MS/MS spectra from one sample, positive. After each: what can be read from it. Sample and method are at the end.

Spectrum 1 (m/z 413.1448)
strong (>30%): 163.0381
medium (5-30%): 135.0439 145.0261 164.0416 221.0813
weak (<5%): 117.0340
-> Ion C19H25O10+, likely [M+H]+ of C19H24O10; structure open. Elutes at 3.2 min.
Annotated peaks: 117.0340 = C8H5O+; 135.0439 = C8H7O2+; 163.0381 = C9H7O3+; 221.0813 = C12H13O4+

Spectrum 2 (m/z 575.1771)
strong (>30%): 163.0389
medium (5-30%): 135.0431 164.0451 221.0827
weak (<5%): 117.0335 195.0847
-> Composition C28H31O13+; not identified further. Class: Organooxygen compounds. Elutes at 4.2 min.
Annotated peaks: 117.0335 = C8H5O+; 135.0431 = C8H7O2+; 163.0389 = C9H7O3+; 195.0847 = C7H15O6+

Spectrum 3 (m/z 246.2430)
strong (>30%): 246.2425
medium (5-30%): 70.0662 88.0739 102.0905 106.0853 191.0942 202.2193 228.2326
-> Composition C14H32NO2+; not identified further. Elutes at 5.0 min.
Annotated peaks: 228.2326 = C14H30NO+; 246.2425 = precursor

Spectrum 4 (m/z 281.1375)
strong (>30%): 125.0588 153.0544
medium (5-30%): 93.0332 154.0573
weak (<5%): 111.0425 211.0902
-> Ion C15H21O5+, likely [M+H]+ of C15H20O5; structure open. Elutes at 6.2 min.
Annotated peaks: 93.0332 = C6H5O+; 125.0588 = C7H9O2+; 153.0544 = C8H9O3+

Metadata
Sample origin: Coffea arabica
Mass spectrometer: maXis
Method: C18 reverse phase UHPLC, maXis Impact HD, ESI positive
Coffee form: ground
Latitude and longitude as deposited: 32.87 N, 117.23 W
Material: solid coffee (ground or whole beans)
Extract: ethanol-water (19:1)
Study: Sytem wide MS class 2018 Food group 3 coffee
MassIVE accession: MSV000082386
